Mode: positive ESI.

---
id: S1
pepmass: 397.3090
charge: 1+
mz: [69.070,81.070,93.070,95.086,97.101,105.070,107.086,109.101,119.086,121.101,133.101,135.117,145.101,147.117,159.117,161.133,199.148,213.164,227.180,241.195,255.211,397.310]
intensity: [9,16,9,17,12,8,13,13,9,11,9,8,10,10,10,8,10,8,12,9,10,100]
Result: The ion is C27H41O2+. Confidence 0.94. Retention time: 5.3 min.
Fragment ions: m/z 397.310 C27H41O2+ precursor; m/z 255.211 C19H27+; m/z 241.195 C18H25+; m/z 227.180 C17H23+; m/z 213.164 C16H21+; m/z 199.148 C15H19+; m/z 161.133 C12H17+; m/z 159.117 C12H15+; m/z 147.117 C11H15+; m/z 145.101 C11H13+; m/z 119.086 C9H11+; m/z 109.101 C8H13+; m/z 107.086 C8H11+; m/z 105.070 C8H9+; m/z 97.101 C7H13+; m/z 95.086 C7H11+; m/z 93.070 C7H9+; m/z 81.070 C6H9+; m/z 69.070 C5H9+

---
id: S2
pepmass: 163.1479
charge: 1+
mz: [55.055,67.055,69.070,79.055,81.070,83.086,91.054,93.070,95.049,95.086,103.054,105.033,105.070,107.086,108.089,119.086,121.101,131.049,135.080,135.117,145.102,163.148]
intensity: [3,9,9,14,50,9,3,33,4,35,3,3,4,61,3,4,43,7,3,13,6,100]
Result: The ion is C12H19+. Confidence 1.00. Retention time: 5.4 min.
Fragment ions: m/z 163.148 C12H19+ precursor; m/z 119.086 C9H11+ loss of C3H8; m/z 107.086 C8H11+ loss of C4H8; m/z 105.070 C8H9+ loss of C4H10; m/z 95.086 C7H11+ loss of C5H8; m/z 93.070 C7H9+ loss of C5H10; m/z 91.054 C7H7+ loss of C5H12; m/z 83.086 C6H11+ loss of C6H8; m/z 81.070 C6H9+ loss of C6H10; m/z 79.055 C6H7+ loss of C6H12; m/z 69.070 C5H9+ loss of C7H10; m/z 67.055 C5H7+ loss of C7H12; m/z 55.055 C4H7+

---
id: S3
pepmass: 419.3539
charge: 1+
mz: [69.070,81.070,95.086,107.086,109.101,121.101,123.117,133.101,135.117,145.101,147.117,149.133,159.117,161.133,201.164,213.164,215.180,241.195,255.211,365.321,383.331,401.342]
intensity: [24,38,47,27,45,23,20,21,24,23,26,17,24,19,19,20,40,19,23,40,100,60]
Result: The ion is C27H47O3+. Confidence 1.00. Retention time: 5.3 min.
Fragment ions: m/z 401.342 C27H45O2+ loss of H2O; m/z 383.331 C27H43O+ loss of 2 H2O; m/z 365.321 C27H41+ loss of 3 H2O; m/z 215.180 C16H23+; m/z 213.164 C16H21+; m/z 201.164 C15H21+; m/z 161.133 C12H17+; m/z 159.117 C12H15+; m/z 149.133 C11H17+; m/z 147.117 C11H15+; m/z 145.101 C11H13+; m/z 123.117 C9H15+; m/z 109.101 C8H13+; m/z 107.086 C8H11+; m/z 95.086 C7H11+; m/z 81.070 C6H9+; m/z 69.070 C5H9+

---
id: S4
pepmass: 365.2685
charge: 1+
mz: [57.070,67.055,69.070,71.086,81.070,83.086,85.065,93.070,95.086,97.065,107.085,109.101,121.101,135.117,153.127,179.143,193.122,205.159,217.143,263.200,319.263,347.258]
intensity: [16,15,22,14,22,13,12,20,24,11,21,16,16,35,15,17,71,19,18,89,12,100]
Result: C22H37O4+; most likely C22H36O4 as [M+H]+. No structure assigned. Confidence 0.76. Retention time: 5.6 min.
Fragment ions: m/z 347.258 C22H35O3+ loss of H2O; m/z 319.263 C21H35O2+ loss of CH2O2; m/z 263.200 C17H27O2+; m/z 217.143 C11H21O4+; m/z 205.159 C14H21O+; m/z 193.122 C12H17O2+; m/z 179.143 C12H19O+; m/z 153.127 C10H17O+; m/z 109.101 C8H13+; m/z 107.085 C8H11+; m/z 97.065 C6H9O+; m/z 95.086 C7H11+; m/z 93.070 C7H9+; m/z 85.065 C5H9O+; m/z 83.086 C6H11+; m/z 81.070 C6H9+; m/z 71.086 C5H11+; m/z 69.070 C5H9+; m/z 67.055 C5H7+; m/z 57.070 C4H9+

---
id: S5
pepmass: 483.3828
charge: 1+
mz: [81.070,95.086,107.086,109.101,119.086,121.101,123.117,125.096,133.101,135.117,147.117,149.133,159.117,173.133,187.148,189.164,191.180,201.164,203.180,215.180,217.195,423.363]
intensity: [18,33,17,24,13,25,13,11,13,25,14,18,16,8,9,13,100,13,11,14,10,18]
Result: C32H51O3+; most likely C32H50O3 as [M+H]+. No structure assigned. Confidence 0.87. Retention time: 5.9 min.
Fragment ions: m/z 423.363 C30H47O+ loss of C2H4O2; m/z 217.195 C16H25+; m/z 215.180 C16H23+; m/z 203.180 C15H23+; m/z 201.164 C15H21+; m/z 191.180 C14H23+; m/z 189.164 C14H21+; m/z 187.148 C14H19+; m/z 173.133 C13H17+; m/z 159.117 C12H15+; m/z 149.133 C11H17+; m/z 147.117 C11H15+; m/z 123.117 C9H15+; m/z 119.086 C9H11+; m/z 109.101 C8H13+; m/z 107.086 C8H11+; m/z 95.086 C7H11+; m/z 81.070 C6H9+

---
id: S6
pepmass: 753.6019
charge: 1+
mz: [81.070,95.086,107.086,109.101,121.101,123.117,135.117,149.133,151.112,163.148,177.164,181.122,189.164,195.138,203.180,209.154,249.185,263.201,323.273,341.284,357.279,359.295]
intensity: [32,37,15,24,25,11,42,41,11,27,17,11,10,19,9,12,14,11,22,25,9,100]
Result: The ion is C48H81O6+. Confidence 1.00. Retention time: 5.4 min.
Fragment ions: m/z 359.295 C24H39O2+; m/z 357.279 C24H37O2+; m/z 341.284 C24H37O+; m/z 323.273 C24H35+; m/z 263.201 C17H27O2+; m/z 249.185 C16H25O2+; m/z 209.154 C13H21O2+; m/z 203.180 C15H23+; m/z 195.138 C12H19O2+; m/z 189.164 C14H21+; m/z 181.122 C11H17O2+; m/z 177.164 C13H21+; m/z 163.148 C12H19+; m/z 151.112 C10H15O+; m/z 149.133 C11H17+; m/z 123.117 C9H15+; m/z 109.101 C8H13+; m/z 107.086 C8H11+; m/z 95.086 C7H11+; m/z 81.070 C6H9+

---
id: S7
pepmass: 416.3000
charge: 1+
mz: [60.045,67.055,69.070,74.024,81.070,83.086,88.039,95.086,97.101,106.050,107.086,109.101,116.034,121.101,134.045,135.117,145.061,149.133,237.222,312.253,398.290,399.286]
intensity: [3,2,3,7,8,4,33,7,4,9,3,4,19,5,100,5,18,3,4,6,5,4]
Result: C22H42NO6+; most likely C22H41NO6 as [M+H]+. No structure assigned. Likely class: Carboxylic acids and derivatives. Confidence 0.98. Retention time: 5.1 min.
Structure candidates for C22H41NO6 [M+H]+, most likely first: 2-(12-hydroxyoctadecanoylamino)butanedioic acid, CCCCCCC(O)CCCCCCCCCCC(=O)NC(CC(=O)O)C(=O)O: 0.46; 3-hydroxyoctadecanoyl aspartic acid, CCCCCCCCCCCCCCCC(O)CC(=O)NC(CC(=O)O)C(=O)O (in silico): 0.03; something else: 0.51
Fragment ions: m/z 398.290 C22H40NO5+ loss of H2O; m/z 312.253 C18H34NO3+; m/z 237.222 C16H29O+; m/z 134.045 C4H8NO4+; m/z 116.034 C4H6NO3+; m/z 106.050 C3H8NO3+; m/z 95.086 C7H11+; m/z 88.039 C3H6NO2+; m/z 81.070 C6H9+; m/z 74.024 C2H4NO2+

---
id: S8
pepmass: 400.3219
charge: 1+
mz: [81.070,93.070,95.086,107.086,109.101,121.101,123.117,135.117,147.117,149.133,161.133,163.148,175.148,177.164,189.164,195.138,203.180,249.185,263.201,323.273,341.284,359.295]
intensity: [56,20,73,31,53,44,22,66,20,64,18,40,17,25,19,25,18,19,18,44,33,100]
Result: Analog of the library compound (CC(CCC(=O)O)C1CCC2C3CCC4CC(NCC(=O)O)CCC4(C)C3CCC12C); mass difference -34.0055, -H2O2. Ion C26H42NO2+, neutral C26H41NO2. Most simply H2O2 fewer, position undetermined. The formula is firmer than the structure. Retention time: 5.4 min.
Fragment ions: m/z 359.295 C24H39O2+ loss of C2H3N; m/z 341.284 C24H37O+ loss of C2H5NO; m/z 323.273 C24H35+ loss of C2H7NO2; m/z 263.201 C17H27O2+; m/z 249.185 C16H25O2+; m/z 203.180 C15H23+; m/z 195.138 C12H19O2+; m/z 189.164 C14H21+; m/z 177.164 C13H21+; m/z 175.148 C13H19+; m/z 163.148 C12H19+; m/z 161.133 C12H17+; m/z 149.133 C11H17+; m/z 147.117 C11H15+; m/z 123.117 C9H15+; m/z 109.101 C8H13+; m/z 107.086 C8H11+; m/z 95.086 C7H11+; m/z 93.070 C7H9+; m/z 81.070 C6H9+

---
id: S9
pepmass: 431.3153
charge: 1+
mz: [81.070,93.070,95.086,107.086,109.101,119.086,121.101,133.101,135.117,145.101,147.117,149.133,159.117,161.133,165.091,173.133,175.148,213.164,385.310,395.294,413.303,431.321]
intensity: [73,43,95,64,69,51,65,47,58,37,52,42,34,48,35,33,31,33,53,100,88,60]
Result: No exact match. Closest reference: Deoxycholic acid, CC(CCC(=O)O)C1CCC2C3CCC4CC(O)CCC4(C)C3CC(O)C12C ([M+H-H2O]+ 375.2894), shifted by +56.0262 (+C3H4O). Ion formula C27H43O4+. The formula is firmer than the structure. Retention time: 5.1 min.
Fragment ions: m/z 431.321 C27H43O4+ precursor; m/z 413.303 C27H41O3+ loss of H2O; m/z 395.294 C27H39O2+ loss of 2 H2O; m/z 175.148 C13H19+; m/z 173.133 C13H17+; m/z 161.133 C12H17+; m/z 159.117 C12H15+; m/z 149.133 C11H17+; m/z 147.117 C11H15+; m/z 145.101 C11H13+; m/z 119.086 C9H11+; m/z 109.101 C8H13+; m/z 107.086 C8H11+; m/z 95.086 C7H11+; m/z 93.070 C7H9+; m/z 81.070 C6H9+

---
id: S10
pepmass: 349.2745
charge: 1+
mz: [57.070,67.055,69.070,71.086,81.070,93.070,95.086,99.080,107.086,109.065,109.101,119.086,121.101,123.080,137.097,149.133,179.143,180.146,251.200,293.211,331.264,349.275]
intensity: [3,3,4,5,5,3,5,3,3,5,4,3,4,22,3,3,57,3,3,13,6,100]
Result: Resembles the [M+H]+ spectrum of FA 18:3;O (m/z 295.2268); the precursor differs by +C4H6. Formula C22H36O3, [M+H]+. The link is tentative. Retention time: 5.7 min.
Fragment ions: m/z 349.275 C22H37O3+ precursor; m/z 331.264 C22H35O2+ loss of H2O; m/z 179.143 C12H19O+; m/z 149.133 C11H17+; m/z 137.097 C9H13O+; m/z 119.086 C9H11+; m/z 109.101 C8H13+; m/z 109.065 C7H9O+; m/z 107.086 C8H11+; m/z 99.080 C6H11O+; m/z 95.086 C7H11+; m/z 93.070 C7H9+; m/z 81.070 C6H9+; m/z 71.086 C5H11+; m/z 69.070 C5H9+; m/z 67.055 C5H7+

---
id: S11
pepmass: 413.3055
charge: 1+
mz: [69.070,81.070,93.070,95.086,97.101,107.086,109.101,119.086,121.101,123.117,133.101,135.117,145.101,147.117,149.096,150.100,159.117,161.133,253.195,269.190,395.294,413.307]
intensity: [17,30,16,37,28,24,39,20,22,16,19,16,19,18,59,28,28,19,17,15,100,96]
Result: The ion is C27H41O3+. Confidence 1.00. Retention time: 5.3 min.
Fragment ions: m/z 413.307 C27H41O3+ precursor; m/z 395.294 C27H39O2+ loss of H2O; m/z 269.190 C19H25O+; m/z 253.195 C19H25+; m/z 161.133 C12H17+; m/z 159.117 C12H15+; m/z 149.096 C10H13O+; m/z 147.117 C11H15+; m/z 145.101 C11H13+; m/z 123.117 C9H15+; m/z 119.086 C9H11+; m/z 109.101 C8H13+; m/z 107.086 C8H11+; m/z 97.101 C7H13+; m/z 95.086 C7H11+; m/z 93.070 C7H9+; m/z 81.070 C6H9+; m/z 69.070 C5H9+

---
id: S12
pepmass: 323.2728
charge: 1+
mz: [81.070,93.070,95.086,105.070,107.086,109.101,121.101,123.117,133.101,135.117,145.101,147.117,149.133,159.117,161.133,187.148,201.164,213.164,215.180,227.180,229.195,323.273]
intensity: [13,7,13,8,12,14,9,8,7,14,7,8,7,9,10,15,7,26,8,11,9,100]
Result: The ion is C24H35+. Confidence 0.94. Retention time: 5.4 min.
Fragment ions: m/z 323.273 C24H35+ precursor; m/z 229.195 C17H25+ loss of C7H10; m/z 227.180 C17H23+ loss of C7H12; m/z 215.180 C16H23+; m/z 213.164 C16H21+; m/z 201.164 C15H21+; m/z 187.148 C14H19+; m/z 161.133 C12H17+; m/z 159.117 C12H15+; m/z 149.133 C11H17+; m/z 147.117 C11H15+; m/z 145.101 C11H13+; m/z 123.117 C9H15+; m/z 109.101 C8H13+; m/z 107.086 C8H11+; m/z 105.070 C8H9+; m/z 95.086 C7H11+; m/z 93.070 C7H9+; m/z 81.070 C6H9+

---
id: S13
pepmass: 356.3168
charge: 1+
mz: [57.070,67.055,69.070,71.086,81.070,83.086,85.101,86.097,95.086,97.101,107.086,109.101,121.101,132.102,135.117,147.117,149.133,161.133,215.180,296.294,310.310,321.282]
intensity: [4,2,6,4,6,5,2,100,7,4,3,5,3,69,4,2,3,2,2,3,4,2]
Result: [M+H]+ of C21H41NO3; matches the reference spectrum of CCCCCCCCCCCCCCC(=O)NC(CC(C)C)C(=O)O. Branching and double-bond position are not determined by this spectrum. Retention time: 5.6 min.
Fragment ions: m/z 310.310 C20H40NO+ loss of CH2O2; m/z 296.294 C19H38NO+ loss of C2H4O2; m/z 161.133 C12H17+; m/z 149.133 C11H17+; m/z 147.117 C11H15+; m/z 132.102 C6H14NO2+; m/z 109.101 C8H13+; m/z 107.086 C8H11+; m/z 97.101 C7H13+; m/z 95.086 C7H11+; m/z 86.097 C5H12N+; m/z 85.101 C6H13+; m/z 83.086 C6H11+; m/z 81.070 C6H9+; m/z 71.086 C5H11+; m/z 69.070 C5H9+; m/z 67.055 C5H7+; m/z 57.070 C4H9+

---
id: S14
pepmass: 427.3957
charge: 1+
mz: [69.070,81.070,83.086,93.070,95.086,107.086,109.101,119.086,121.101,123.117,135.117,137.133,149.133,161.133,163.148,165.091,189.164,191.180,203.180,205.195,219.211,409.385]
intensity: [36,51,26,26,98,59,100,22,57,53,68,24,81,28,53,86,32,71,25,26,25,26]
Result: C30H51O+; most likely C30H50O as [M+H]+. No structure assigned. Confidence 0.94. Retention time: 5.9 min.
Structure candidates for C30H50O [M+H]+, most likely first: Friedelin, CC1C(=O)CCC2C1(C)CCC1C2(C)CCC2(C)C3CC(C)(C)CCC3(C)CCC12C: 0.29; Germanicol, CC1(C)C=C2C3CCC4C5(C)CCC(O)C(C)(C)C5CCC4(C)C3(C)CCC2(C)CC1: 0.08; CC1C(=O)CCC2C1(C)CCC1(C)C3(C)CCC4(C)CCC(C)(C)CC4C3CCC21C: 0.05; CC1CC(C)(C)CC2C1CCC1(C)C3CCC4(C)C(C)C(=O)CCC4C3(C)CCC21C: 0.03; something else: 0.55
Fragment ions: m/z 409.385 C30H49+ loss of H2O; m/z 219.211 C16H27+; m/z 205.195 C15H25+; m/z 203.180 C15H23+; m/z 191.180 C14H23+; m/z 189.164 C14H21+; m/z 163.148 C12H19+; m/z 161.133 C12H17+; m/z 149.133 C11H17+; m/z 137.133 C10H17+; m/z 123.117 C9H15+; m/z 119.086 C9H11+; m/z 109.101 C8H13+; m/z 107.086 C8H11+; m/z 95.086 C7H11+; m/z 93.070 C7H9+; m/z 83.086 C6H11+; m/z 81.070 C6H9+; m/z 69.070 C5H9+

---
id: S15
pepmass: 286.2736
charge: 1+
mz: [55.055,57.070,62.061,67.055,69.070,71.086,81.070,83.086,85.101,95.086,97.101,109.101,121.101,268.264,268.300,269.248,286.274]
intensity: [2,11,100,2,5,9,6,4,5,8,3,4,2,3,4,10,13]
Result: Level 3: NAE 15:0 | C17H35NO2 | [M+H]+. Retention time: 5.4 min.
Fragment ions: m/z 286.274 C17H36NO2+ precursor; m/z 269.248 C17H33O2+ loss of NH3; m/z 109.101 C8H13+; m/z 95.086 C7H11+; m/z 85.101 C6H13+; m/z 83.086 C6H11+; m/z 81.070 C6H9+; m/z 71.086 C5H11+; m/z 69.070 C5H9+; m/z 62.061 C2H8NO+; m/z 57.070 C4H9+

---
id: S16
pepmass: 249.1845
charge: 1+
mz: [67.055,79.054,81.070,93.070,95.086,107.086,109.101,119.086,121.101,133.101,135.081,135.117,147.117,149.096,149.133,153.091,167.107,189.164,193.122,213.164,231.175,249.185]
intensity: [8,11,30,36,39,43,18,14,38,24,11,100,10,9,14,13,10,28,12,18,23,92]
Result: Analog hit: FA 18:3;O | [M+H-H2O]+ | delta -28.0313 | -C2H4. Ion formula C16H25O2+. The link is tentative. Retention time: 5.4 min.
Fragment ions: m/z 249.185 C16H25O2+ precursor; m/z 231.175 C16H23O+ loss of H2O; m/z 213.164 C16H21+ loss of 2 H2O; m/z 193.122 C12H17O2+ loss of C4H8; m/z 189.164 C14H21+ loss of C2H4O2; m/z 167.107 C10H15O2+ loss of C6H10; m/z 153.091 C9H13O2+ loss of C7H12; m/z 149.133 C11H17+; m/z 149.096 C10H13O+; m/z 147.117 C11H15+; m/z 135.081 C9H11O+; m/z 119.086 C9H11+; m/z 109.101 C8H13+; m/z 107.086 C8H11+; m/z 95.086 C7H11+; m/z 93.070 C7H9+; m/z 81.070 C6H9+; m/z 79.054 C6H7+; m/z 67.055 C5H7+

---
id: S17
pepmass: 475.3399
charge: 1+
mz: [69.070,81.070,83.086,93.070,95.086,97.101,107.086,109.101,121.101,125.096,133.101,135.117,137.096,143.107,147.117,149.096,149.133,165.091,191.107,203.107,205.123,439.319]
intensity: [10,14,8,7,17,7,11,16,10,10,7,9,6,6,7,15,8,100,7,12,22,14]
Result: The ion is C29H47O5+. Confidence 0.96. Retention time: 5.2 min.
Fragment ions: m/z 439.319 C29H43O3+ loss of 2 H2O; m/z 205.123 C13H17O2+; m/z 203.107 C13H15O2+; m/z 191.107 C12H15O2+; m/z 165.091 C10H13O2+; m/z 149.133 C11H17+; m/z 149.096 C10H13O+; m/z 147.117 C11H15+; m/z 143.107 C8H15O2+; m/z 137.096 C9H13O+; m/z 109.101 C8H13+; m/z 107.086 C8H11+; m/z 97.101 C7H13+; m/z 95.086 C7H11+; m/z 93.070 C7H9+; m/z 83.086 C6H11+; m/z 81.070 C6H9+; m/z 69.070 C5H9+

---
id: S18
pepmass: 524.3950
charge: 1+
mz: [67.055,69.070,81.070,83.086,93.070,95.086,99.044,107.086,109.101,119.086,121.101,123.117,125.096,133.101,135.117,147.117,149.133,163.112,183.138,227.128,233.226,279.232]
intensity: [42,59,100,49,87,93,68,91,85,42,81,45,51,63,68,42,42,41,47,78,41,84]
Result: Tentative composition C30H54NO6+. Confidence 0.66. Retention time: 5.7 min.
Fragment ions: m/z 279.232 C18H31O2+; m/z 233.226 C17H29+; m/z 227.128 C12H19O4+; m/z 183.138 C11H19O2+; m/z 163.112 C11H15O+; m/z 149.133 C11H17+; m/z 147.117 C11H15+; m/z 123.117 C9H15+; m/z 119.086 C9H11+; m/z 109.101 C8H13+; m/z 107.086 C8H11+; m/z 99.044 C5H7O2+; m/z 95.086 C7H11+; m/z 93.070 C7H9+; m/z 83.086 C6H11+; m/z 81.070 C6H9+; m/z 69.070 C5H9+; m/z 67.055 C5H7+

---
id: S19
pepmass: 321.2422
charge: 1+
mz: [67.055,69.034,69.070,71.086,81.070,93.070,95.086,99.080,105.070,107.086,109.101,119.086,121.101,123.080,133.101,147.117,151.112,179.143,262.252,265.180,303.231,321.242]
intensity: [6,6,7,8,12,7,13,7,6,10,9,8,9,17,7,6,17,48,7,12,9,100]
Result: Level 3: related to FA 18:3;O, with +C2H2 (+26.0157 Da). Likely C20H32O3, observed as [M+H]+. The link is tentative. Retention time: 5.2 min.
Fragment ions: m/z 321.242 C20H33O3+ precursor; m/z 303.231 C20H31O2+ loss of H2O; m/z 179.143 C12H19O+; m/z 151.112 C10H15O+; m/z 147.117 C11H15+; m/z 123.080 C8H11O+; m/z 119.086 C9H11+; m/z 109.101 C8H13+; m/z 107.086 C8H11+; m/z 105.070 C8H9+; m/z 99.080 C6H11O+; m/z 95.086 C7H11+; m/z 93.070 C7H9+; m/z 81.070 C6H9+; m/z 71.086 C5H11+; m/z 69.070 C5H9+; m/z 67.055 C5H7+

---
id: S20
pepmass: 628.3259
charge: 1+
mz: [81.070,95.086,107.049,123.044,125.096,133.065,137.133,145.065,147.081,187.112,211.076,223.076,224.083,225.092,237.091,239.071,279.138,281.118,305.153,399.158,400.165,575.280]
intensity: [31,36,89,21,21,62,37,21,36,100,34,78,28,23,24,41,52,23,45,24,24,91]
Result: C38H46NO7+; most likely C38H42O7 as [M+NH4]+. No structure assigned. Confidence 0.94. Retention time: 5.1 min.
Structure candidates for C38H42O7 [M+NH4]+, most likely first: Oc1ccc(C=CC(C(O)CCCc2ccc(O)cc2)C2C(O)CC(CCc3ccc(O)cc3)OC2c2ccc(O)cc2)cc1: 0.11; something else: 0.89
Fragment ions: m/z 575.280 C38H39O5+ loss of 2 H2O + NH3; m/z 400.165 C26H24O4+•; m/z 399.158 C26H23O4+; m/z 305.153 C21H21O2+; m/z 281.118 C18H17O3+; m/z 279.138 C19H19O2+; m/z 239.071 C15H11O3+; m/z 237.091 C16H13O2+; m/z 225.092 C15H13O2+; m/z 224.083 C15H12O2+•; m/z 223.076 C15H11O2+; m/z 211.076 C14H11O2+; m/z 187.112 C13H15O+; m/z 147.081 C10H11O+; m/z 145.065 C10H9O+; m/z 137.133 C10H17+; m/z 133.065 C9H9O+; m/z 123.044 C7H7O2+; m/z 107.049 C7H7O+; m/z 95.086 C7H11+; m/z 81.070 C6H9+

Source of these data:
Organism or sample type: Homo sapiens
Mass spectrometer: Q Exactive
Sample metadata: method: C18 positive ESI, Q Exactive; clinical group: healthy; material: feces; extract: ethanol-water (9:1)
Study: Amerindians UrbanizationGradient
